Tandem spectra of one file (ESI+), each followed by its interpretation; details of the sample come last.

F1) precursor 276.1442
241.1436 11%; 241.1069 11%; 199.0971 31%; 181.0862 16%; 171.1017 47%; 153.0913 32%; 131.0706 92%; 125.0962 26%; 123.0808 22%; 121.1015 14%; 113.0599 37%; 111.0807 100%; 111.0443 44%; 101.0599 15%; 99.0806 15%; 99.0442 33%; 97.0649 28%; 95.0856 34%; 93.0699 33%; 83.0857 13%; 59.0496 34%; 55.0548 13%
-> Assigned ions: 171.1017 C9H15O3+, 131.0706 C6H11O3+, 113.0599 C6H9O2+, 111.0807 C7H11O+, 111.0443 C6H7O2+, 59.0496 C3H7O+. The ion is C12H22NO6+. Estimated probability 1.00. Retention 183 s.

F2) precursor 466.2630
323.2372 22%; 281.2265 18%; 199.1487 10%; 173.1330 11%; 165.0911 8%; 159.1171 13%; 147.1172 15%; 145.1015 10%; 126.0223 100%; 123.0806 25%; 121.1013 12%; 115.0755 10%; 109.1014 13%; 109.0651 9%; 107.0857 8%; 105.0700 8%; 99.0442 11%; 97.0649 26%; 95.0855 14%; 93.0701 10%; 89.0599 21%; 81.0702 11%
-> Peaks explained: 126.0223 C2H8NO3S+, 97.0649 C6H9O+. The ion is C25H40NO5S+. Estimated probability 0.99. Retention 184 s.

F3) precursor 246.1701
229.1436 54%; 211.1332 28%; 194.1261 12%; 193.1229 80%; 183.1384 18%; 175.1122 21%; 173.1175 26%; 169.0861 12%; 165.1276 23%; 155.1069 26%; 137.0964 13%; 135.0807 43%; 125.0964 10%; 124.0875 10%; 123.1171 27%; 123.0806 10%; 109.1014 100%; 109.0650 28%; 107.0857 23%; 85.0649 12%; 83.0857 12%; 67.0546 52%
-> Fragment formulas: 229.1436 C12H21O4+, 211.1332 C12H19O3+, 193.1229 C12H17O2+, 135.0807 C9H11O+, 109.1014 C8H13+, 67.0546 C5H7+. The ion is C12H24NO4+. Estimated probability 1.00. Retention 182 s.

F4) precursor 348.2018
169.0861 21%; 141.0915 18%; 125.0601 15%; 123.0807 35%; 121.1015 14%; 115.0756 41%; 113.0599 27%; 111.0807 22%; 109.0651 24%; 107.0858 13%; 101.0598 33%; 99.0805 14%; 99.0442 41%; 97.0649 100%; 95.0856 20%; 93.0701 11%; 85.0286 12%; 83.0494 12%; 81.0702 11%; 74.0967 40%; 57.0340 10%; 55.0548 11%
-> Assigned ions: 99.0442 C5H7O2+, 97.0649 C6H9O+. The ion is C16H30NO7+. Estimated probability 0.93. Retention 185 s.

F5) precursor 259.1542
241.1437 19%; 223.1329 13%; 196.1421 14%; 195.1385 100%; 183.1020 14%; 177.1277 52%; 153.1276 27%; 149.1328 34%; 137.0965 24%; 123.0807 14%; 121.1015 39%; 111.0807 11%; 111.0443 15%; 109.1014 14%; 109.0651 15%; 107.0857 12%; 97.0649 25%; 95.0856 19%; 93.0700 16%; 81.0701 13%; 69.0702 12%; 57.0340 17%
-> Fragments: 195.1385 C12H19O2+, 177.1277 C12H17O+, 121.1015 C9H13+. Ion C13H23O5+, likely [M+H]+ of C13H22O5; structure open. Estimated probability 0.92. Retention 195 s.

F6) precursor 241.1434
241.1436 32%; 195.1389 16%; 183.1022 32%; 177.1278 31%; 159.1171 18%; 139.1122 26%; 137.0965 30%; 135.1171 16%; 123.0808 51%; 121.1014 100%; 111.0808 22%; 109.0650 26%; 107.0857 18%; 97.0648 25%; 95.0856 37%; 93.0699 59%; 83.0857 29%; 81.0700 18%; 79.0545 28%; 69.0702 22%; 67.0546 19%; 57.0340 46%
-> Peaks explained: 123.0808 C8H11O+, 121.1014 C9H13+, 93.0699 C7H9+. The ion is C13H21O4+. Estimated probability 0.98. Retention 196 s.

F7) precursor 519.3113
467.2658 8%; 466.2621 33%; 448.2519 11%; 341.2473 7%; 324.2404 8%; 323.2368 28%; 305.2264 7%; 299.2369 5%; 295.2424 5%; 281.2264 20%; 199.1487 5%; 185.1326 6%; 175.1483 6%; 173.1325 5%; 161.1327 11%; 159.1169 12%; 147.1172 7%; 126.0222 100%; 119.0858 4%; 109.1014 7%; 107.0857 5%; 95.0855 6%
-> Ion C25H47N2O7S+, likely [M+NH4]+ of C25H43NO7S; structure open. Class: Steroids and steroid derivatives. Estimated probability 0.75. Retention 182 s.
Possible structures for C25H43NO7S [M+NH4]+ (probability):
- CC(CC(=O)NCCS(=O)(=O)O)C1CCC2C3C(O)C(O)C4CC(O)CCC4(C)C3CCC12C (in silico) (0.10)
- CC(CC(=O)NCCS(=O)(=O)O)C1CCC2C3C(O)CC4CC(O)CCC4(C)C3CC(O)C12C (0.08)
- other (0.82)

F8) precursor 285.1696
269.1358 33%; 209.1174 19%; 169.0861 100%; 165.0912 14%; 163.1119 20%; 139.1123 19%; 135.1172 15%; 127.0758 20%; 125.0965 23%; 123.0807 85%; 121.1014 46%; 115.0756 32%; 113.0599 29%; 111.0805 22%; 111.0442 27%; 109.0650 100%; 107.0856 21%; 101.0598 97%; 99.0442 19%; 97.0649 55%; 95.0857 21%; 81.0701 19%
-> Peaks explained: 169.0861 C9H13O3+, 109.0650 C7H9O+. Ion C15H25O5+, likely [M+H]+ of C15H24O5; structure open. Estimated probability 0.80. Retention 186 s.

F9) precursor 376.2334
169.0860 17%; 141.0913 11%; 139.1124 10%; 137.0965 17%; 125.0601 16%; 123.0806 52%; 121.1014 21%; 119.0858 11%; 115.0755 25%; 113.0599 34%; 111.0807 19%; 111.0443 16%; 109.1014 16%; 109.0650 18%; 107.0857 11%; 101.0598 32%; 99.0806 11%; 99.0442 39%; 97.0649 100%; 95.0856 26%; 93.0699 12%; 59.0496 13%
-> Peaks explained: 123.0806 C8H11O+, 97.0649 C6H9O+. The ion is C18H34NO7+. Estimated probability 0.98. Retention 205 s.

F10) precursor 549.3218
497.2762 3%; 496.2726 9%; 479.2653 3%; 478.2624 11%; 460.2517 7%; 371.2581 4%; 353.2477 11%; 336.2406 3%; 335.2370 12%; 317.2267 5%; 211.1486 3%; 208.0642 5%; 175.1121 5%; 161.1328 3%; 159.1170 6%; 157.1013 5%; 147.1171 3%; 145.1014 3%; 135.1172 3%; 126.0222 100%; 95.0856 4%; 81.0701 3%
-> Fragment formulas: 159.1170 C12H15+, 126.0222 C2H8NO3S+. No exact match. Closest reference: taurohyocholic acid, CC(CCC(=O)NCCS(=O)(=O)O)C1CCC2C3C(O)C(O)C4CC(O)CCC4(C)C3CCC12C ([M+NH4]+ 533.3255), shifted by +15.9949 (+O). So [M+NH4]+ of C26H45NO8S. Probably an extra oxygen (hydroxylated or oxidized form); the site is not known. The link is tentative. Retention 190 s.

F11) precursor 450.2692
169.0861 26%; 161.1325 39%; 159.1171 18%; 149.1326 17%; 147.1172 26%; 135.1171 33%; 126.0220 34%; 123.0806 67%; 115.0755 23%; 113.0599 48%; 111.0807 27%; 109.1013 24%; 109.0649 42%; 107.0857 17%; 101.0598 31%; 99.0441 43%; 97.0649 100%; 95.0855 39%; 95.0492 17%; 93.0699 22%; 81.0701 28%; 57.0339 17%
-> Peaks explained: 123.0806 C8H11O+, 97.0649 C6H9O+. Ion C21H40NO9+, likely [M+NH4]+ of C21H36O9; structure open. Estimated probability 0.92. Retention 200 s.

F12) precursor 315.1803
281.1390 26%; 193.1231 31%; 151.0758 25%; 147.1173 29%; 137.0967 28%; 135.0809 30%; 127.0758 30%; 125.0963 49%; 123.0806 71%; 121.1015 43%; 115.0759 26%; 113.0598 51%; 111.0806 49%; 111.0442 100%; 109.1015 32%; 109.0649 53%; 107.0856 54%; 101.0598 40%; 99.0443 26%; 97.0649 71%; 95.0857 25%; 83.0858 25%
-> Fragment formulas: 123.0806 C8H11O+, 111.0442 C6H7O2+. Best ion formula, uncertain: C16H27O6+. Estimated probability 0.65. Retention 197 s.

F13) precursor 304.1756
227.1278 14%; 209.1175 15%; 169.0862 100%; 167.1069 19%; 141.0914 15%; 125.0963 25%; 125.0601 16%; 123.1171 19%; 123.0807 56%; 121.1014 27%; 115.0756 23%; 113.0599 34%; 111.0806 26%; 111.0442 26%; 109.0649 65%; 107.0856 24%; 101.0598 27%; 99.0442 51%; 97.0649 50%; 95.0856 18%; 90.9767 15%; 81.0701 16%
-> Main product ions: 169.0862 C9H13O3+, 109.0649 C7H9O+. The ion is C14H26NO6+. Estimated probability 1.00. Retention 184 s.

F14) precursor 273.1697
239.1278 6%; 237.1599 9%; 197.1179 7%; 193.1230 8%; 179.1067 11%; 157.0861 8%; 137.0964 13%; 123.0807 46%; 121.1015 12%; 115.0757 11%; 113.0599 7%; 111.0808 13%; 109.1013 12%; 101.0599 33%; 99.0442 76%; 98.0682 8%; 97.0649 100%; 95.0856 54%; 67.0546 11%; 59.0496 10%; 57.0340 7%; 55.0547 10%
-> Fragment formulas: 99.0442 C5H7O2+, 97.0649 C6H9O+. The ion is C14H25O5+. Estimated probability 0.95. Retention 188 s.

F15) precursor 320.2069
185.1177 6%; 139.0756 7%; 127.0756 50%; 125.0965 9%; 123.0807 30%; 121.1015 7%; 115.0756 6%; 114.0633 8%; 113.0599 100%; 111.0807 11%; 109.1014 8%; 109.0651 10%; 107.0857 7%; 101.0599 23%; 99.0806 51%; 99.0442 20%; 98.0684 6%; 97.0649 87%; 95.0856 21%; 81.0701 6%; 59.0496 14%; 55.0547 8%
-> Fragment formulas: 127.0756 C7H11O2+, 123.0807 C8H11O+, 113.0599 C6H9O2+, 101.0599 C5H9O2+, 99.0806 C6H11O+, 97.0649 C6H9O+. The ion is C15H30NO6+. Estimated probability 0.99. Retention 197 s.

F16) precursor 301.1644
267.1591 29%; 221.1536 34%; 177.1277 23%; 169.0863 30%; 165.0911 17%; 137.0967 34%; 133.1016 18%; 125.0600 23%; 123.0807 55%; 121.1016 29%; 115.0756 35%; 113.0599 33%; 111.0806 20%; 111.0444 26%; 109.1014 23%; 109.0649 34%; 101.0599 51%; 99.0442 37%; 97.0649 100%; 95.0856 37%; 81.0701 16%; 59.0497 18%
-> Peaks explained: 123.0807 C8H11O+, 101.0599 C5H9O2+, 99.0442 C5H7O2+, 97.0649 C6H9O+. The ion is C15H25O6+. Estimated probability 0.92. Retention 203 s.

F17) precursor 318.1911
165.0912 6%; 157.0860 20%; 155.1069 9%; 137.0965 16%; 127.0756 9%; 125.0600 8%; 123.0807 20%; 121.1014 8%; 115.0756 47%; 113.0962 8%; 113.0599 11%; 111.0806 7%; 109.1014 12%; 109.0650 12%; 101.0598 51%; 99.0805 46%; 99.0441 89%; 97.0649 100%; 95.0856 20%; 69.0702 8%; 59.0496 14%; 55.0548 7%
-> Assigned ions: 115.0756 C6H11O2+, 101.0598 C5H9O2+, 99.0441 C5H7O2+, 97.0649 C6H9O+. The ion is C15H28NO6+. Estimated probability 0.98. Retention 202 s.

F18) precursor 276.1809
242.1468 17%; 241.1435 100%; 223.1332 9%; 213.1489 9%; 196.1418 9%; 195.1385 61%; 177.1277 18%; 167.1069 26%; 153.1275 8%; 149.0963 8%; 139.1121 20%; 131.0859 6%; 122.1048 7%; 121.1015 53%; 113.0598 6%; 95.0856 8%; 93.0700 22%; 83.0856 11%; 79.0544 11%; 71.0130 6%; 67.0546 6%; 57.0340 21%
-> Main product ions: 241.1435 C13H21O4+, 195.1385 C12H19O2+, 167.1069 C10H15O2+, 121.1015 C9H13+. The ion is C13H26NO5+. Estimated probability 1.00. Retention 194 s.

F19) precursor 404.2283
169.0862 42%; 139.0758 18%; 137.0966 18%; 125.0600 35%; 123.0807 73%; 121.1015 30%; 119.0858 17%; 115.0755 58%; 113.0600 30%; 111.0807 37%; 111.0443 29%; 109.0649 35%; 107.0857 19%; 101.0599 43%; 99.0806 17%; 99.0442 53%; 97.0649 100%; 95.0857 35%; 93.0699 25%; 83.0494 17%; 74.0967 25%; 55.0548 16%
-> Peaks explained: 123.0807 C8H11O+, 115.0755 C6H11O2+, 97.0649 C6H9O+. The ion is C19H34NO8+. Estimated probability 0.92. Retention 204 s.

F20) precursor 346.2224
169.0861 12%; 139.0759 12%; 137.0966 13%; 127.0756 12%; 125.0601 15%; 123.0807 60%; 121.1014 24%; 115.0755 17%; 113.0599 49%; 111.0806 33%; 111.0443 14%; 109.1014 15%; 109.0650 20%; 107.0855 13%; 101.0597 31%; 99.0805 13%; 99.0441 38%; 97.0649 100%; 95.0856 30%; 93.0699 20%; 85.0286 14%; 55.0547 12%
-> Fragment formulas: 123.0807 C8H11O+, 113.0599 C6H9O2+, 99.0441 C5H7O2+, 97.0649 C6H9O+. The ion is C17H32NO6+. Estimated probability 0.96. Retention 200 s.

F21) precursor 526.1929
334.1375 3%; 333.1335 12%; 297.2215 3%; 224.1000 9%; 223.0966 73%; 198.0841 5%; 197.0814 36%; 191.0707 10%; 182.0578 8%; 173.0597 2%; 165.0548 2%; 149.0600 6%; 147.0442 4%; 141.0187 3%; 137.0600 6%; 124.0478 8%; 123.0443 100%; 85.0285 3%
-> Ion C24H32NO12+, likely [M+NH4]+ of C24H28O12; structure open. Estimated probability 0.95. Retention 201 s.

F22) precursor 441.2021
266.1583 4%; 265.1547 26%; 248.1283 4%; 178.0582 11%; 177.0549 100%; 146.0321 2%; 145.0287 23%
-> Diferuloyl putrescine, C24H28N2O6, [M+H]+, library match (level 2). SMILES COc1cc(C=CC(=O)NCCCCNC(=O)C=Cc2ccc(O)c(OC)c2)ccc1O. Retention 203 s.

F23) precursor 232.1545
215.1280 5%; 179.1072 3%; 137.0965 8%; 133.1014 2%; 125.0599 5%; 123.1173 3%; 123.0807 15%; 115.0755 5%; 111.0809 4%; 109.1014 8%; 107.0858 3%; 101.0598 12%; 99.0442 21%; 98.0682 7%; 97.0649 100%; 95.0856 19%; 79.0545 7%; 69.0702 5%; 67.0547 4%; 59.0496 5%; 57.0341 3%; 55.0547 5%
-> The ion is C11H22NO4+. Estimated probability 1.00. Retention 192 s.

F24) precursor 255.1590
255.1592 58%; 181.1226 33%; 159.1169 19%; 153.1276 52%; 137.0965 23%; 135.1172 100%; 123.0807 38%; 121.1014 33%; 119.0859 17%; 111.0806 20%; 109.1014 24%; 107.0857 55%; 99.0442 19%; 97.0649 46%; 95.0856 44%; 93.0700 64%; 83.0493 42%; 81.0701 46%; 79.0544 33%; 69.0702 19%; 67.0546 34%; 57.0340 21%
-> Fragment formulas: 153.1276 C10H17O+, 135.1172 C10H15+, 107.0857 C8H11+, 93.0700 C7H9+. The ion is C14H23O4+. Estimated probability 0.99. Retention 204 s.

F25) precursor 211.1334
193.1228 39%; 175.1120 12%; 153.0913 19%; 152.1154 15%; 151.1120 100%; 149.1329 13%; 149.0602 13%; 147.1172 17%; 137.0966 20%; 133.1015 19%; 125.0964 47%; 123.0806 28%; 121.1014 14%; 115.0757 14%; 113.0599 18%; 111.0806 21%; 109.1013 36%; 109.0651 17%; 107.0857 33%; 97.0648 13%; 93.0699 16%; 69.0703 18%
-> Peaks explained: 151.1120 C10H15O+, 125.0964 C8H13O+. Ion C12H19O3+, likely [M+H]+ of C12H18O3; structure open. Estimated probability 0.73. Retention 195 s.

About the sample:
Organism or sample type: Mus musculus
Acquired on: Q Exactive
This injection: treatment: mono-colonized with Ruminococcus gnavus; material: feces
Study: Mono-Colonized GF Reporter Mice
MassIVE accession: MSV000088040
